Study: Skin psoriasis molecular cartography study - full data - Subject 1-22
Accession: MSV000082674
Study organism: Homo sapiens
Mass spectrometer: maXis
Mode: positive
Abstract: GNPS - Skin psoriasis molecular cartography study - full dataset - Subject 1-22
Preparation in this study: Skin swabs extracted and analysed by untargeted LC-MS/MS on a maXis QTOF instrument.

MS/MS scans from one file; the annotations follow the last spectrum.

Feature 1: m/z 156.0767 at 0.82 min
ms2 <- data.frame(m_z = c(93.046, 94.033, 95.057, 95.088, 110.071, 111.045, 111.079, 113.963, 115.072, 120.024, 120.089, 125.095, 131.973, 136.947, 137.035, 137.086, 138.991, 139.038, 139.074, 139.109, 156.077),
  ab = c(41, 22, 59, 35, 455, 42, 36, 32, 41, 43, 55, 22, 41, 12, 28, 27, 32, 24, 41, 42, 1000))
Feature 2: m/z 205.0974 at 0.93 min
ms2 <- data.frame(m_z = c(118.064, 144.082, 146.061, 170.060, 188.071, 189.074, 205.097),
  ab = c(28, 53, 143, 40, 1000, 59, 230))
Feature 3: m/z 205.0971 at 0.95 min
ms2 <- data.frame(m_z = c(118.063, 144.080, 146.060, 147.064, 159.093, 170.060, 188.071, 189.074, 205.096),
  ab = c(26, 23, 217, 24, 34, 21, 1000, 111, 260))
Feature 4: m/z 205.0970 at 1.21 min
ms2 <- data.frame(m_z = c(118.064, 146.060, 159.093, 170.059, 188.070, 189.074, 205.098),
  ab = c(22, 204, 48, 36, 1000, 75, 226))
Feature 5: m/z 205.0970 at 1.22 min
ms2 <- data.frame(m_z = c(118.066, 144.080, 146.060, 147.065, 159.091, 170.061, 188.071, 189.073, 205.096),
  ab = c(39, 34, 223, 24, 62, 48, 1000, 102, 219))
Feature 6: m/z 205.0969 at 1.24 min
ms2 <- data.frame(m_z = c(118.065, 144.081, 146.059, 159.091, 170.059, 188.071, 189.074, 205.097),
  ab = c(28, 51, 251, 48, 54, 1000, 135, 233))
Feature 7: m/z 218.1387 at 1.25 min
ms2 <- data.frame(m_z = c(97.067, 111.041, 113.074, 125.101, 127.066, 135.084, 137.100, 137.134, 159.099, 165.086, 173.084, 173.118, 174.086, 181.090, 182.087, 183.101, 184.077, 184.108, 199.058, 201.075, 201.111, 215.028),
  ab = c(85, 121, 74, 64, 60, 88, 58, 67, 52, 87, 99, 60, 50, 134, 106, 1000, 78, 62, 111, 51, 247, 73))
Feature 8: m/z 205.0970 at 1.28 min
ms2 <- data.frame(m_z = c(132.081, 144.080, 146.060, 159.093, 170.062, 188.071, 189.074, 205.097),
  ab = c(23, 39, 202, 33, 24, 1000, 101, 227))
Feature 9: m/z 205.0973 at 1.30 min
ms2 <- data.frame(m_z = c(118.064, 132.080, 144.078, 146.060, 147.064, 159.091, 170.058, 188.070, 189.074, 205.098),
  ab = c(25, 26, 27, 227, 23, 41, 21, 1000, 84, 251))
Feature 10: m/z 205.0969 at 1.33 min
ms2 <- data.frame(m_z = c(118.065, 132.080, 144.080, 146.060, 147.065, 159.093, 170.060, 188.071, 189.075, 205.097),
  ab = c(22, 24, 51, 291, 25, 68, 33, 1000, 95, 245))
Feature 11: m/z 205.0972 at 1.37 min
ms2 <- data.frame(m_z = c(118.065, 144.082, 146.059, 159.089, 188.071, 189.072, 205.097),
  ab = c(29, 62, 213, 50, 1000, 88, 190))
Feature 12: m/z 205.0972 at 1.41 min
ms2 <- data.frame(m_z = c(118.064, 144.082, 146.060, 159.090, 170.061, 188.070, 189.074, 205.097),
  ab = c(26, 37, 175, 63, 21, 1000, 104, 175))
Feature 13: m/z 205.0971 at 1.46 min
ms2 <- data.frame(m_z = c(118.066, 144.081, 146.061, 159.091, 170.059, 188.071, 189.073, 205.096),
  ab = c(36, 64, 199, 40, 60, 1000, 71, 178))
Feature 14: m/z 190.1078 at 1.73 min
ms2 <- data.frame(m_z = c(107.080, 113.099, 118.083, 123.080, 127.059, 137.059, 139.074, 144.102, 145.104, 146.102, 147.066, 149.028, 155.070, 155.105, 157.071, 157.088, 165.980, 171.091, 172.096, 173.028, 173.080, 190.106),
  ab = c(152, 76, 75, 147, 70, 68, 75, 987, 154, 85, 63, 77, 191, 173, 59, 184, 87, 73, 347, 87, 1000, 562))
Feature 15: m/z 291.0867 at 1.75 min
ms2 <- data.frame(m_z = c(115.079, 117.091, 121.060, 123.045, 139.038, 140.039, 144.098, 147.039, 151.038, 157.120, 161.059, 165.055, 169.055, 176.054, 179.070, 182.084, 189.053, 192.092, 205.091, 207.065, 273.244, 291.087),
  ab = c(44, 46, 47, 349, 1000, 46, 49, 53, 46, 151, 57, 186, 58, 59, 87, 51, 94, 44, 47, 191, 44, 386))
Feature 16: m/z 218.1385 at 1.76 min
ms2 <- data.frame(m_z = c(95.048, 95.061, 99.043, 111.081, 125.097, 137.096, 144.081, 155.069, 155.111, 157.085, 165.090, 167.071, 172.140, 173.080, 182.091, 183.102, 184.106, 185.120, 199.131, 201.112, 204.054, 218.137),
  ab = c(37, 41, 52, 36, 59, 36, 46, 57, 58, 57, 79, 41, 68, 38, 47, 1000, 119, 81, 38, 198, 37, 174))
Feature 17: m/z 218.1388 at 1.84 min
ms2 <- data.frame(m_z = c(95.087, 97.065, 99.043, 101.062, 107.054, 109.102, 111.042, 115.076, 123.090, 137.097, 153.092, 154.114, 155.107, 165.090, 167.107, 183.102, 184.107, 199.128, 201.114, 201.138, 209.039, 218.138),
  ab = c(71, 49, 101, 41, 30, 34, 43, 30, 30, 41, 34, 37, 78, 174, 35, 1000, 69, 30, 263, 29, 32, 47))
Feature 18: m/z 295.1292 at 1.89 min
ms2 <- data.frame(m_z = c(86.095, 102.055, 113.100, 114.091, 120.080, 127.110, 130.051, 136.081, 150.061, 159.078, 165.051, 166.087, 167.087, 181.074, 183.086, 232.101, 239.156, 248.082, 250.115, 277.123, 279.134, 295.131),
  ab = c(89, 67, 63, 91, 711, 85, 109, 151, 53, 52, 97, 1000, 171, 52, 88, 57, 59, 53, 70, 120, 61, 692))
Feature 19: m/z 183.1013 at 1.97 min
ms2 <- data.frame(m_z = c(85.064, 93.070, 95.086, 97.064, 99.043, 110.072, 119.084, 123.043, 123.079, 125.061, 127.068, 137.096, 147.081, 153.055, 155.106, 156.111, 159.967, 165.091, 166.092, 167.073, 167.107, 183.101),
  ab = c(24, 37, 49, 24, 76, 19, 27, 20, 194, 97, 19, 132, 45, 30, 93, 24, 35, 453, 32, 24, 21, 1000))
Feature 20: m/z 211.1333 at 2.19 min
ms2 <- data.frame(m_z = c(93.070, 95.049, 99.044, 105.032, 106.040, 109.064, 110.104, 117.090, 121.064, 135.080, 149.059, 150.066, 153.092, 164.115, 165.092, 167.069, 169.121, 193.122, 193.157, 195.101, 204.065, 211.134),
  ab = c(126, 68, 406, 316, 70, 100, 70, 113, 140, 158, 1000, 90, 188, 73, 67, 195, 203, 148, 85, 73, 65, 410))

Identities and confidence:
1 (156.0767): C6H10N3O2+; most likely C6H9N3O2 as [M+H]+. No structure assigned. Likely class: Carboxylic acids and derivatives.
Peak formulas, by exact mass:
  110.071: C5H8N3+ loss of CH2O2
  156.077: C6H10N3O2+ (precursor)
Candidates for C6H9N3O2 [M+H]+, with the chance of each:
  histidine, NC(Cc1c[nH]cn1)C(=O)O: 43%
  Cc1ncc(N)n1CC(=O)O (in silico): 3%
  none of these: 54%
2 (205.0974): C11H12N2O2, seen as [M+H]+. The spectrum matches Tryptophan, NC(Cc1c[nH]c2ccccc12)C(=O)O (MSI level 2). The isomer O=C(O)CNCc1c[nH]c2ccccc12 fits about as well. Belongs to Indoles and derivatives.
Peak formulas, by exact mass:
  118.064: C8H8N+ loss of C3H5NO2
  144.082: C10H10N+ loss of CH3NO2
  170.060: C11H8NO+ loss of H2O + NH3
  188.071: C11H10NO2+ loss of NH3
  205.097: C11H13N2O2+ (precursor)
3 (205.0971): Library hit: Tryptophan; C11H12N2O2; [M+H]+; NC(Cc1c[nH]c2ccccc12)C(=O)O. The spectrum does not separate it from O=C(O)CNCc1c[nH]c2ccccc12. Belongs to Organoheterocyclic compounds / Indoles and derivatives.
Peak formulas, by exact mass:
  144.080: C10H10N+ loss of CH3NO2
  146.060: C9H8NO+ loss of C2H5NO
  170.060: C11H8NO+ loss of H2O + NH3
  188.071: C11H10NO2+ loss of NH3
  205.096: C11H13N2O2+ (precursor)
4 (205.0970): Tryptophan, C11H12N2O2, [M+H]+, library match (level 2). SMILES c1cccc2[nH]cc(CC(N)C(=O)O)c12 Alternative with the same formula: O=C(O)CNCc1c[nH]c2ccccc12. Compound class: Organoheterocyclic compounds > Indoles and derivatives.
Peak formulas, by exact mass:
  118.064: C8H8N+ loss of C3H5NO2
  146.060: C9H8NO+ loss of C2H5NO
  170.059: C11H8NO+ loss of H2O + NH3
  188.070: C11H10NO2+ loss of NH3
  205.098: C11H13N2O2+ (precursor)
5 (205.0970): Tryptophan, C11H12N2O2, [M+H]+, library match (level 2). SMILES c1ccc2[nH]cc(CC(N)C(=O)O)c2c1 Could also be O=C(O)CNCc1c[nH]c2ccccc12. Compound class: Organoheterocyclic compounds > Indoles and derivatives.
Peak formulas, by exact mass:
  118.066: C8H8N+ loss of C3H5NO2
  144.080: C10H10N+ loss of CH3NO2
  146.060: C9H8NO+ loss of C2H5NO
  159.091: C10H11N2+ loss of CH2O2
  170.061: C11H8NO+ loss of H2O + NH3
  188.071: C11H10NO2+ loss of NH3
  205.096: C11H13N2O2+ (precursor)
6 (205.0969): Putatively Tryptophan (C11H12N2O2, [M+H]+): NC(Cc1c[nH]c2ccccc12)C(=O)O The isomer O=C(O)CNCc1c[nH]c2ccccc12 fits about as well. Class: Indoles and derivatives.
Peak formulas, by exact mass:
  118.065: C8H8N+ loss of C3H5NO2
  144.081: C10H10N+ loss of CH3NO2
  146.059: C9H8NO+ loss of C2H5NO
  159.091: C10H11N2+ loss of CH2O2
  170.059: C11H8NO+ loss of H2O + NH3
  188.071: C11H10NO2+ loss of NH3
  205.097: C11H13N2O2+ (precursor)
7 (218.1387): The ion is C10H20NO4+.
Peak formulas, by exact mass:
  173.118: C9H17O3+ loss of CH3NO
  183.101: C10H15O3+ loss of H2O + NH3
  201.111: C10H17O4+ loss of NH3
8 (205.0970): [M+H]+ of Tryptophan (C11H12N2O2); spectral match. NC(Cc1c[nH]c2ccccc12)C(=O)O Ambiguous: O=C(O)CNCc1c[nH]c2ccccc12 fits too. Class: Indoles and derivatives.
Peak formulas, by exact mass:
  132.081: C9H10N+ loss of C2H3NO2
  144.080: C10H10N+ loss of CH3NO2
  146.060: C9H8NO+ loss of C2H5NO
  188.071: C11H10NO2+ loss of NH3
  205.097: C11H13N2O2+ (precursor)
9 (205.0973): [M+H]+ of Tryptophan (C11H12N2O2); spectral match. NC(Cc1c[nH]c2ccccc12)C(=O)O Could also be O=C(O)CNCc1c[nH]c2ccccc12. Class: Organoheterocyclic compounds > Indoles and derivatives.
Peak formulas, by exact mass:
  132.080: C9H10N+ loss of C2H3NO2
  146.060: C9H8NO+ loss of C2H5NO
  159.091: C10H11N2+ loss of CH2O2
  188.070: C11H10NO2+ loss of NH3
  205.098: C11H13N2O2+ (precursor)
10 (205.0969): C11H12N2O2, seen as [M+H]+. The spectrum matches Tryptophan, c1ccc2[nH]cc(CC(N)C(=O)O)c2c1 (MSI level 2). The spectrum does not separate it from O=C(O)CNCc1c[nH]c2ccccc12. Belongs to Indoles and derivatives.
Peak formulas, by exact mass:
  118.065: C8H8N+ loss of C3H5NO2
  132.080: C9H10N+ loss of C2H3NO2
  144.080: C10H10N+ loss of CH3NO2
  146.060: C9H8NO+ loss of C2H5NO
  170.060: C11H8NO+ loss of H2O + NH3
  188.071: C11H10NO2+ loss of NH3
  205.097: C11H13N2O2+ (precursor)
11 (205.0972): [M+H]+ of Tryptophan (C11H12N2O2); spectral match. C(=O)(O)C(N)Cc1c[nH]c2ccccc12 The isomer O=C(O)CNCc1c[nH]c2ccccc12 fits about as well. Class: Organoheterocyclic compounds / Indoles and derivatives.
Peak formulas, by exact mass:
  118.065: C8H8N+ loss of C3H5NO2
  146.059: C9H8NO+ loss of C2H5NO
  188.071: C11H10NO2+ loss of NH3
  205.097: C11H13N2O2+ (precursor)
12 (205.0972): [M+H]+ of Tryptophan (C11H12N2O2); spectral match. NC(Cc1c[nH]c2ccccc12)C(=O)O The isomer O=C(O)CNCc1c[nH]c2ccccc12 fits about as well. Compound class: Organoheterocyclic compounds / Indoles and derivatives.
Peak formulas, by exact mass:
  118.064: C8H8N+ loss of C3H5NO2
  146.060: C9H8NO+ loss of C2H5NO
  170.061: C11H8NO+ loss of H2O + NH3
  188.070: C11H10NO2+ loss of NH3
  205.097: C11H13N2O2+ (precursor)
13 (205.0971): Tryptophan, C11H12N2O2, [M+H]+, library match (level 2). SMILES NC(Cc1c[nH]c2ccccc12)C(=O)O Ambiguous: O=C(O)CNCc1c[nH]c2ccccc12 fits too. Belongs to Indoles and derivatives.
Peak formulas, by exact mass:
  118.066: C8H8N+ loss of C3H5NO2
  144.081: C10H10N+ loss of CH3NO2
  146.061: C9H8NO+ loss of C2H5NO
  159.091: C10H11N2+ loss of CH2O2
  170.059: C11H8NO+ loss of H2O + NH3
  188.071: C11H10NO2+ loss of NH3
  205.096: C11H13N2O2+ (precursor)
14 (190.1078): The ion is C8H16NO4+.
Peak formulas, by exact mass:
  137.059: C8H9O2+ loss of 2 H2O + NH3
  144.102: C7H14NO2+ loss of CH2O2
  147.066: C6H11O4+ loss of C2H5N
  155.070: C8H11O3+ loss of H2O + NH3
  172.096: C8H14NO3+ loss of H2O
  173.080: C8H13O4+ loss of NH3
  190.106: C8H16NO4+ (precursor)
15 (291.0867): Tentative: epicatechin (C15H14O6, [M+H]+), Oc1cc(O)c2c(c1)OC(c1ccc(O)c(O)c1)C(O)C2, or a close isomer. The isomer 3`,4,4`,5,7-Pentahydroxyflavan (Oc1cc(O)c2c(c1)OC(c1ccc(O)c(O)c1)CC2O) fits about as well. Belongs to Phenylpropanoids and polyketides > Flavonoids.
Peak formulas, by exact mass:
  123.045: C7H7O2+ loss of C8H8O4
  139.038: C7H7O3+ loss of C8H8O3
  151.038: C8H7O3+ loss of C7H8O3
  161.059: C10H9O2+ loss of C5H6O4
  165.055: C9H9O3+ loss of C6H6O3
  179.070: C10H11O3+ loss of C5H4O3
  189.053: C11H9O3+ loss of C4H6O3
  207.065: C11H11O4+ loss of C4H4O2
  291.087: C15H15O6+ (precursor)
16 (218.1385): C10H20NO4+; most likely C10H16O4 as [M+NH4]+. No structure assigned.
Peak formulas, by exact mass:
  99.043: C5H7O2+ loss of C5H13NO2
  125.097: C8H13O+ loss of C2H7NO3
  155.069: C8H11O3+ loss of C2H9NO
  157.085: C8H13O3+ loss of C2H7NO
  165.090: C10H13O2+ loss of 2 H2O + NH3
  183.102: C10H15O3+ loss of H2O + NH3
  201.112: C10H17O4+ loss of NH3
  218.137: C10H20NO4+ (precursor)
Candidates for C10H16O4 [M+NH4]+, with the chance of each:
  6,9-dioxo-decanoic acid, CC(=O)CCC(=O)CCCCC(=O)O: 6%
  2-[1-(carboxymethyl)cyclohexyl]acetic acid, O=C(O)CC1(CC(=O)O)CCCCC1: 4%
  CC12CCC3(C)C(C)(OOC3(C)O1)O2: 4%
  none of these: 86%
17 (218.1388): C10H20NO4+; most likely C10H16O4 as [M+NH4]+. No structure assigned.
Peak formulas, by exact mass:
  97.065: C6H9O+ loss of C4H11NO3
  137.097: C9H13O+ loss of CH7NO3
  155.107: C9H15O2+ loss of CH5NO2
  165.090: C10H13O2+ loss of 2 H2O + NH3
  183.102: C10H15O3+ loss of H2O + NH3
  201.114: C10H17O4+ loss of NH3
  218.138: C10H20NO4+ (precursor)
Candidates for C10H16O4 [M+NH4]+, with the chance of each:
  6,9-dioxo-decanoic acid, CC(=O)CCC(=O)CCCCC(=O)O: 6%
  2-[1-(carboxymethyl)cyclohexyl]acetic acid, O=C(O)CC1(CC(=O)O)CCCCC1: 4%
  CC12CCC3(C)C(C)(OOC3(C)O1)O2: 4%
  none of these: 86%
18 (295.1292): C14H19N2O5+; most likely C14H18N2O5 as [M+H]+. No structure assigned. Likely class: Carboxylic acids and derivatives.
Peak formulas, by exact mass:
  86.095: C5H12N+
  102.055: C4H8NO2+ loss of C10H11NO3
  114.091: C6H12NO+ loss of C8H7NO4
  120.080: C8H10N+ loss of C6H9NO5
  130.051: C5H8NO3+ loss of C9H11NO2
  165.051: C4H9N2O5+ loss of C10H10
  166.087: C9H12NO2+ loss of C5H7NO3
  295.131: C14H19N2O5+ (precursor)
Candidates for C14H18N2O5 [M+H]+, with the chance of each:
  Glutamylphenylalanine, NC(CCC(=O)NC(Cc1ccccc1)C(=O)O)C(=O)O: 25%
  CC(=O)NC(CO)C(=O)NC(Cc1ccccc1)C(=O)O: 6%
  COC(=O)CC(N)C(=O)OC(=O)C(N)Cc1ccccc1: 6%
  COC(=O)NCCC(=O)NC(Cc1ccccc1)C(=O)O: 5%
  none of these: 58%
19 (183.1013): The ion is C10H15O3+.
Peak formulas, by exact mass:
  85.064: C5H9O+ loss of C5H6O2
  93.070: C7H9+ loss of C3H6O3
  95.086: C7H11+ loss of C3H4O3
  97.064: C6H9O+ loss of C4H6O2
  99.043: C5H7O2+ loss of C5H8O
  123.043: C7H7O2+ loss of C3H8O
  123.079: C8H11O+ loss of C2H4O2
  137.096: C9H13O+ loss of CH2O2
  147.081: C10H11O+ loss of 2 H2O
  153.055: C8H9O3+ loss of C2H6
  155.106: C9H15O2+ loss of CO
  165.091: C10H13O2+ loss of H2O
  183.101: C10H15O3+ (precursor)
20 (211.1333): The ion is C12H19O3+.
Peak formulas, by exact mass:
  93.070: C7H9+ loss of C5H10O3
  95.049: C6H7O+ loss of C6H12O2
  99.044: C5H7O2+ loss of C7H12O
  105.032: C7H5O+ loss of C5H14O2
  109.064: C7H9O+ loss of C5H10O2
  117.090: C6H13O2+ loss of C6H6O
  121.064: C8H9O+ loss of C4H10O2
  135.080: C9H11O+ loss of C3H8O2
  149.059: C9H9O2+ loss of C3H10O
  167.069: C9H11O3+ loss of C3H8
  169.121: C10H17O2+ loss of C2H2O
  193.122: C12H17O2+ loss of H2O
  195.101: C11H15O3+ loss of CH4
  211.134: C12H19O3+ (precursor)
